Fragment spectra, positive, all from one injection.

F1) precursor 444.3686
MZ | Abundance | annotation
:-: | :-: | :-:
85.029 | 100 | C4H5O2+
444.369 | 45 | precursor
60.081 | 13 | C3H10N+
86.032 | 4 | 
367.285 | 4 | 
144.102 | 3 | 
165.091 | 3 | 
81.070 | 3 | 
95.086 | 2 | 
69.070 | 2 | 
Result: CAR 18:0;O, C25H49NO5, [M+H]+; acylcarnitine by its class-specific fragments. The places of the oxygens and of any double bond are not determined. Observed at 224 s.

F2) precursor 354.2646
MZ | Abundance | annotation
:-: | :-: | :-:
100.112 | 100 | 
81.070 | 65 | C6H9+
95.086 | 65 | C7H11+
93.070 | 54 | C7H9+
109.101 | 44 | C8H13+
67.055 | 43 | C5H7+
107.086 | 41 | C8H11+
121.101 | 37 | C9H13+
91.054 | 33 | C7H7+
105.070 | 33 | C8H9+
Result: Composition C20H36NO4+; not identified further. Observed at 226 s.

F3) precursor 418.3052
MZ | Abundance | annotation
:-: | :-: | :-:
110.071 | 100 | C5H8N3+
156.077 | 77 | C6H10N3O2+
418.306 | 30 | precursor
165.091 | 22 | C10H13O2+
95.086 | 7 | C7H11+
81.070 | 7 | C6H9+
157.081 | 5 | 
109.101 | 5 | C8H13+
372.301 | 5 | C23H38N3O+
111.075 | 4 | 
Result: Ion C24H40N3O3+, likely [M+H]+ of C24H39N3O3; structure open. Likely class: Carboxylic acids and derivatives. Observed at 226 s.

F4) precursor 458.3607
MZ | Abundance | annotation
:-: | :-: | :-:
159.077 | 100 | C6H11N2O3+
423.323 | 43 | C24H43N2O4+
115.087 | 36 | C5H11N2O+
165.091 | 31 | 
113.071 | 31 | C5H9N2O+
70.066 | 25 | C4H8N+
95.086 | 17 | C7H11+
81.070 | 16 | C6H9+
109.101 | 14 | C8H13+
424.325 | 13 | 
Result: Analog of 3-hydroxyhexadecanoyl citrulline (CCCCCCCCCCCCCC(O)CC(=O)NC(CCCNC(N)=O)C(=O)O); mass difference +28.0313, +C2H4. Formula C24H47N3O5, [M+H]+. Suggests C2H4 more (chain two carbons longer, or two methyls). The formula is firmer than the structure. Observed at 227 s.

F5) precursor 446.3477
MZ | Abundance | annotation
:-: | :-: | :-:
410.327 | 100 | C24H44NO4+
428.337 | 53 | C24H46NO5+
380.316 | 46 | C23H42NO3+
411.330 | 31 | 
392.316 | 30 | C24H42NO3+
264.268 | 30 | C18H34N+
306.279 | 22 | 
282.279 | 18 | C18H36NO+
429.341 | 17 | 
276.268 | 17 | 
Result: Ion C24H48NO6+, likely [M+H]+ of C24H47NO6; structure open. Observed at 227 s.

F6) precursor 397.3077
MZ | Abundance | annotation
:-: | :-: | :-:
85.029 | 100 | C4H5O2+
397.313 | 17 | precursor
60.081 | 15 | 
69.070 | 8 | C5H9+
81.070 | 6 | C6H9+
95.086 | 6 | C7H11+
86.032 | 5 | 
83.086 | 5 | C6H11+
97.101 | 5 | C7H13+
88.039 | 4 | 
Result: Composition C27H41O2+; not identified further. Observed at 227 s.

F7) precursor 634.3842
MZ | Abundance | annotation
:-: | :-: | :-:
227.128 | 100 | C12H19O4+
125.096 | 76 | C8H13O+
429.249 | 63 | C22H37O8+
165.091 | 60 | C10H13O2+
189.112 | 58 | C9H17O4+
97.101 | 54 | C7H13+
241.144 | 54 | C13H21O4+
81.070 | 43 | C6H9+
411.238 | 42 | C22H35O7+
95.086 | 38 | C7H11+
Result: Composition C31H56NO12+; not identified further. Observed at 227 s.

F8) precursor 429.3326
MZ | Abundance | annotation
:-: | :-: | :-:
130.050 | 100 | C5H8NO3+
129.066 | 52 | C5H9N2O2+
147.077 | 40 | C5H11N2O3+
84.045 | 22 | C4H6NO+
83.061 | 13 | C4H7N2+
101.071 | 10 | C4H9N2O+
411.322 | 9 | C23H43N2O4+
265.253 | 6 | C18H33O+
102.055 | 5 | C4H8NO2+
131.054 | 5 | 
Result: Ion C23H45N2O5+, likely [M+H]+ of C23H44N2O5; structure open. Likely class: Carboxylic acids and derivatives. Observed at 227 s.

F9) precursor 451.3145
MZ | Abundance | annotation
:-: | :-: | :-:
451.315 | 100 | precursor
151.048 | 15 | C5H8N2NaO2+
152.032 | 14 | C5H7NNaO3+
169.059 | 13 | C5H10N2NaO3+
140.068 | 8 | C5H11NNaO2+
434.288 | 7 | C23H41NNaO5+
304.261 | 6 | C18H35NNaO+
123.053 | 5 | C4H8N2NaO+
197.190 | 3 | C13H25O+
406.293 | 2 | C22H41NNaO4+
Result: Ion C23H44N2NaO5+, likely [M+Na]+ of C23H44N2O5; structure open. Likely class: Carboxylic acids and derivatives. Observed at 228 s.
Candidates for C23H44N2O5 [M+Na]+, with the chance of each: CCCCCCCCCCCCCCCC(O)CC(=O)NC(CCC(N)=O)C(=O)O (in silico): 0.07; CCCCCCC(O)CCCCCCCCCCC(=O)NC(CCC(N)=O)C(=O)O (in silico): 0.06; none of these: 0.87

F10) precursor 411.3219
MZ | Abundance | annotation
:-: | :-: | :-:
130.050 | 100 | C5H8NO3+
129.066 | 41 | C5H9N2O2+
147.077 | 36 | C5H11N2O3+
84.045 | 24 | C4H6NO+
83.061 | 13 | C4H7N2+
101.071 | 10 | C4H9N2O+
122.027 | 9 | 
95.086 | 5 | C7H11+
81.070 | 5 | C6H9+
265.252 | 5 | C18H33O+
Result: Ion C23H43N2O4+, likely [M+H]+ of C23H42N2O4; structure open. Likely class: Carboxylic acids and derivatives. Observed at 228 s.

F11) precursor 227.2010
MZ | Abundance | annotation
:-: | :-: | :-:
69.070 | 100 | C5H9+
191.179 | 76 | C14H23+
135.117 | 70 | 
83.086 | 64 | C6H11+
57.070 | 60 | C4H9+
95.086 | 59 | C7H11+
121.101 | 55 | C9H13+
109.101 | 53 | C8H13+
81.070 | 48 | C6H9+
71.086 | 47 | C5H11+
Result: Composition C14H27O2+; not identified further. Observed at 228 s.

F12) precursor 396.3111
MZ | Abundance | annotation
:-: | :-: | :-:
85.029 | 100 | C4H5O2+
396.311 | 48 | precursor
60.081 | 16 | C3H10N+
69.070 | 7 | C5H9+
95.086 | 5 | C7H11+
81.070 | 5 | C6H9+
144.102 | 4 | C7H14NO2+
83.086 | 4 | 
86.032 | 4 | 
177.091 | 3 | 
Result: Composition C23H42NO4+; not identified further. Likely class: Fatty Acyls. Observed at 229 s.

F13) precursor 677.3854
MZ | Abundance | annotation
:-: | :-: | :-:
501.355 | 100 | C29H50NaO5+
502.359 | 32 | 
165.091 | 20 | C10H13O2+
483.345 | 15 | 
89.060 | 10 | C4H9O2+
162.113 | 8 | 
81.070 | 6 | C6H9+
95.086 | 6 | C7H11+
282.279 | 5 | 
133.086 | 5 | C6H13O3+
Result: Ion C35H58NaO11+, likely [M+Na]+ of C35H58O11; structure open. This ion alone may not settle the call. Observed at 229 s.

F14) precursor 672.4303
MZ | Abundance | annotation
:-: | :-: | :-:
165.091 | 100 | C10H13O2+
443.352 | 29 | C29H47O3+
81.070 | 16 | C6H9+
95.086 | 12 | C7H11+
205.123 | 12 | C13H17O2+
444.356 | 9 | 
109.101 | 9 | C8H13+
163.112 | 9 | C11H15O+
166.095 | 9 | 
149.096 | 9 | C10H13O+
Result: Ion C35H62NO11+, likely [M+NH4]+ of C35H58O11; structure open. Likely class: Prenol lipids. Observed at 230 s.

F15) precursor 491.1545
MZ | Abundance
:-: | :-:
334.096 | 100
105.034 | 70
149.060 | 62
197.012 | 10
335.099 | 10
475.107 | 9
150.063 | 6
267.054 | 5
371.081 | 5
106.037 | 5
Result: Unknown. Observed at 232 s.

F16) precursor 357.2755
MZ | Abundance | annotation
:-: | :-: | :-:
130.050 | 100 | C5H8NO3+
129.066 | 41 | C5H9N2O2+
147.077 | 35 | C5H11N2O3+
84.045 | 22 | C4H6NO+
83.061 | 14 | C4H7N2+
101.071 | 9 | C4H9N2O+
128.143 | 8 | 
228.232 | 8 | C14H30NO+
95.086 | 8 | C7H11+
57.070 | 6 | 
Result: C19H36N2O4, seen as [M+H]+. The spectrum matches Gln-C14:0, CCCCCCCCCCCCCC(=O)NC(CCC(N)=O)C(=O)O (MSI level 2). Chain, branch and double-bond positions are not determined. Observed at 236 s.

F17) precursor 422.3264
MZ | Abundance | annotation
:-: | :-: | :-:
85.029 | 100 | C4H5O2+
422.327 | 59 | precursor
81.070 | 22 | C6H9+
95.086 | 22 | C7H11+
60.081 | 21 | C3H10N+
110.071 | 19 | 
67.055 | 16 | C5H7+
109.101 | 14 | C8H13+
156.077 | 14 | 
144.102 | 9 | C7H14NO2+
Result: Composition C25H44NO4+; not identified further. Likely class: Fatty Acyls. Observed at 238 s.

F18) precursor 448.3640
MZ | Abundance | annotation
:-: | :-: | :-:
151.076 | 100 | C9H11O2+
191.107 | 79 | C12H15O2+
430.354 | 64 | C24H48NO5+
81.070 | 54 | C6H9+
95.086 | 42 | C7H11+
368.316 | 34 | C22H42NO3+
109.101 | 31 | C8H13+
412.341 | 29 | C24H46NO4+
69.070 | 21 | C5H9+
149.060 | 21 | C9H9O2+
Result: Tentative composition C24H50NO6+. Observed at 239 s.

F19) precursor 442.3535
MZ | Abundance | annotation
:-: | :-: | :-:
85.029 | 100 | C4H5O2+
442.353 | 53 | precursor
60.081 | 14 | C3H10N+
165.091 | 11 | C10H13O2+
145.050 | 8 | C6H9O4+
95.086 | 8 | C7H11+
277.143 | 7 | 
149.060 | 7 | C9H9O2+
81.070 | 7 | C6H9+
109.101 | 7 | C8H13+
Result: CAR 18:1;O, C25H47NO5, [M+H]+; acylcarnitine by its class-specific fragments. Observed at 240 s.

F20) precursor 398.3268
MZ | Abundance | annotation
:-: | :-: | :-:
85.029 | 100 | C4H5O2+
398.327 | 37 | precursor
60.081 | 13 | C3H10N+
86.032 | 4 | 
144.102 | 3 | 
339.253 | 3 | 
Result: Composition C23H44NO4+; not identified further. Likely class: Fatty Acyls. Observed at 241 s.

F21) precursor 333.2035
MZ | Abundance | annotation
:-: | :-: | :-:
149.060 | 100 | C9H9O2+
333.204 | 18 | precursor
150.063 | 15 | 
105.034 | 9 | C7H5O+
Result: Composition C18H30NaO4+; not identified further. This ion alone may not settle the call. Observed at 241 s.

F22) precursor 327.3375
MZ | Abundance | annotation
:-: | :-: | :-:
310.310 | 100 | C20H40NO+
327.337 | 72 | precursor
72.081 | 63 | C4H10N+
293.211 | 43 | 
133.101 | 24 | C10H13+
109.101 | 22 | C8H13+
311.314 | 21 | 
81.070 | 20 | C6H9+
95.086 | 19 | C7H11+
89.060 | 18 | 
Result: Ion C20H43N2O+, likely [M+H]+ of C20H42N2O; structure open. Likely class: Fatty Acyls. Observed at 241 s.
Candidates for C20H42N2O [M+H]+, with the chance of each: palmitoylputrescine, CCCCCCCCCCCCCCCC(=O)NCCCCN: 0.30; N-(2-aminoethyl)octadecanamide, CCCCCCCCCCCCCCCCCC(=O)NCCN: 0.05; none of these: 0.65

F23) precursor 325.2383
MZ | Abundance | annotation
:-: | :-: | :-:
307.227 | 100 | C19H31O3+
289.216 | 51 | C19H29O2+
165.128 | 50 | C11H17O+
81.070 | 31 | C6H9+
71.086 | 29 | C5H11+
95.086 | 26 | C7H11+
99.081 | 25 | C6H11O+
308.230 | 23 | 
261.221 | 19 | C18H29O+
109.101 | 17 | C8H13+
Result: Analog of FA 18:2;O; mass difference +27.9949, +CO. That gives C19H32O4 ([M+H]+). The link is tentative. Observed at 243 s.

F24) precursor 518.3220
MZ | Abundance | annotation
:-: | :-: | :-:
104.107 | 100 | C5H14NO+
459.249 | 30 | C21H41NaO7P+
86.097 | 16 | C5H12N+
146.982 | 15 | C2H5NaO4P+
149.060 | 12 | 
518.322 | 9 | precursor
460.252 | 7 | 
313.273 | 7 | C19H37O3+
105.110 | 4 | 
105.034 | 2 | 
Result: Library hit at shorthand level: LPC 16:0 | C24H50NO7P | [M+Na]+. The spectrum gives chain length, not branching or attachment site. (lysophosphatidylcholine). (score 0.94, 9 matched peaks). Observed at 245 s.

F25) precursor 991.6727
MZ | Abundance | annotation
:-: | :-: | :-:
104.107 | 100 | C5H14NO+
184.074 | 98 | C5H15NO4P+
496.340 | 39 | 
86.097 | 15 | C5H12N+
497.344 | 9 | 
478.330 | 7 | 
60.081 | 4 | C3H10N+
125.000 | 4 | C2H6O4P+
185.077 | 4 | 
105.110 | 4 | 
Result: Composition C48H101N2O14P2+; not identified further. Likely class: Glycerophospholipids. Observed at 245 s.

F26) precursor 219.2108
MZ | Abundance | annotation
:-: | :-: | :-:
219.211 | 100 | precursor
135.117 | 59 | C10H15+
121.101 | 52 | C9H13+
149.133 | 45 | C11H17+
149.012 | 40 | 
95.086 | 37 | C7H11+
81.070 | 35 | C6H9+
107.086 | 32 | C8H11+
93.070 | 31 | C7H9+
109.101 | 29 | C8H13+
Result: Composition C16H27+; not identified further. Observed at 245 s.

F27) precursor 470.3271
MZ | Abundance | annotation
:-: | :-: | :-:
85.029 | 100 | C4H5O2+
470.327 | 25 | precursor
67.055 | 11 | C5H7+
81.070 | 10 | C6H9+
95.086 | 8 | C7H11+
93.070 | 8 | C7H9+
91.054 | 8 | C7H7+
79.055 | 8 | C6H7+
105.070 | 6 | C8H9+
60.081 | 6 | C3H10N+
Result: Composition C29H44NO4+; not identified further. Likely class: Fatty Acyls. Observed at 246 s.

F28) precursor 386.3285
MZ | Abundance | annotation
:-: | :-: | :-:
85.029 | 100 | C4H5O2+
386.328 | 48 | precursor
338.305 | 20 | C21H40NO2+
368.316 | 15 | C22H42NO3+
95.086 | 12 | C7H11+
60.081 | 12 | C3H10N+
350.306 | 11 | C22H40NO2+
81.070 | 10 | C6H9+
109.101 | 9 | C8H13+
345.180 | 8 | 
Result: [M+H]+ of CAR 15:0, C22H43NO4 (rule-based lipid annotation). Observed at 248 s.

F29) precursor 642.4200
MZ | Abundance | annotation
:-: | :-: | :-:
151.076 | 100 | C9H11O2+
89.060 | 40 | 
191.107 | 33 | C12H15O2+
133.086 | 22 | 
413.341 | 20 | C28H45O2+
81.070 | 17 | C6H9+
87.044 | 15 | C4H7O2+
95.086 | 14 | C7H11+
109.101 | 13 | C8H13+
57.070 | 12 | C4H9+
Result: Ion C34H60NO10+, likely [M+NH4]+ of C34H56O10; structure open. Observed at 248 s.

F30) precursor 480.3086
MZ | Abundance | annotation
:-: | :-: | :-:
308.295 | 100 | C20H38NO+
309.298 | 22 | 
339.290 | 11 | C21H39O3+
62.061 | 5 | C2H8NO+
57.070 | 3 | 
81.070 | 3 | 
95.086 | 3 | 
69.070 | 3 | 
340.293 | 3 | 
89.060 | 3 | 
Result: Lipid LPE 18:1 (C23H46NO7P, [M+H]+); chains and positions are not fixed. Observed at 248 s.

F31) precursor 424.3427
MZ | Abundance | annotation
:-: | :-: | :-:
85.029 | 100 | C4H5O2+
424.343 | 43 | precursor
60.081 | 17 | C3H10N+
69.070 | 8 | C5H9+
83.086 | 5 | C6H11+
97.101 | 4 | 
144.102 | 4 | 
86.032 | 4 | 
55.055 | 4 | 
81.070 | 3 | 
Result: Composition C25H46NO4+; not identified further. Likely class: Fatty Acyls. Observed at 249 s.

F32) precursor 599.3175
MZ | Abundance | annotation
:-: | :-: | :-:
339.290 | 100 | C21H39O3+
155.011 | 35 | C3H8O5P+
340.293 | 22 | 
89.060 | 14 | C4H9O2+
69.070 | 13 | C5H9+
95.086 | 13 | C7H11+
98.984 | 13 | H4O4P+
81.070 | 12 | C6H9+
83.086 | 11 | C6H11+
133.086 | 8 | C6H13O3+
Result: Ion C27H52O12P+, likely [M+H]+ of C27H51O12P; structure open. Likely class: Glycerophospholipids. Observed at 250 s.

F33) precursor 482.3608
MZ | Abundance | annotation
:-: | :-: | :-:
104.107 | 100 | C5H14NO+
184.074 | 14 | C5H15NO4P+
482.361 | 12 | precursor
86.097 | 11 | C5H12N+
125.000 | 6 | C2H6O4P+
105.111 | 5 | 
60.081 | 4 | C3H10N+
Result: LPC O-16:0, C24H52NO6P, [M+H]+ (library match). The spectrum gives chain length, not branching or attachment site. (ether lysophosphatidylcholine). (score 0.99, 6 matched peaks). Observed at 251 s.

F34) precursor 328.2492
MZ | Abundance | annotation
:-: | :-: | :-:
125.096 | 100 | C8H13O+
310.310 | 92 | 
81.070 | 63 | C6H9+
133.101 | 62 | C10H13+
95.086 | 52 | C7H11+
109.101 | 52 | C8H13+
67.055 | 43 | C5H7+
69.070 | 42 | C5H9+
93.070 | 40 | C7H9+
151.112 | 40 | C10H15O+
Result: Ion C18H34NO4+, likely [M+NH4]+ of C18H30O4; structure open. Observed at 252 s.

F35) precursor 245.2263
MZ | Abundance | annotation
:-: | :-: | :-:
245.227 | 100 | precursor
133.101 | 30 | C10H13+
147.117 | 27 | C11H15+
161.133 | 27 | C12H17+
119.086 | 23 | C9H11+
95.086 | 23 | C7H11+
121.101 | 22 | C9H13+
175.148 | 21 | C13H19+
81.070 | 19 | C6H9+
149.133 | 18 | C11H17+
Result: Composition C18H29+; not identified further. Observed at 257 s.

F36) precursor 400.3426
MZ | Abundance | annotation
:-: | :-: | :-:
85.029 | 100 | C4H5O2+
400.343 | 40 | precursor
60.081 | 12 | C3H10N+
199.073 | 9 | 
57.070 | 8 | C4H9+
59.061 | 8 | 
341.269 | 5 | C20H37O4+
86.032 | 4 | 
83.086 | 4 | 
101.096 | 4 | 
Result: Composition C23H46NO4+; not identified further. Likely class: Fatty Acyls. Observed at 260 s.

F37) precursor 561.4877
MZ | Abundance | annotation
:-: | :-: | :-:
163.076 | 100 | C10H11O2+
149.060 | 74 | C9H9O2+
105.034 | 35 | C7H5O+
561.488 | 14 | precursor
193.086 | 13 | C11H13O3+
95.086 | 11 | C7H11+
81.070 | 10 | C6H9+
89.060 | 9 | 
365.160 | 7 | 
67.055 | 6 | C5H7+
Result: Tentative composition C36H65O4+. Observed at 262 s.

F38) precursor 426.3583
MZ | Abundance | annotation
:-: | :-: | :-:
85.029 | 100 | C4H5O2+
426.358 | 38 | precursor
60.081 | 14 | C3H10N+
86.032 | 4 | 
144.102 | 3 | 
57.070 | 3 | 
89.060 | 2 | 
Result: Composition C25H48NO4+; not identified further. Likely class: Fatty Acyls. Observed at 264 s.

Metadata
Species: Homo sapiens
Mass spectrometer: Q Exactive
Study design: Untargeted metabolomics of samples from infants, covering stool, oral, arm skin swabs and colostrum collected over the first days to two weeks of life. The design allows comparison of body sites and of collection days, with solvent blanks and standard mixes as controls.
Material: feces
Method: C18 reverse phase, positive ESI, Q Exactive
Time: day 7
Extract: ethanol-water (9:1)
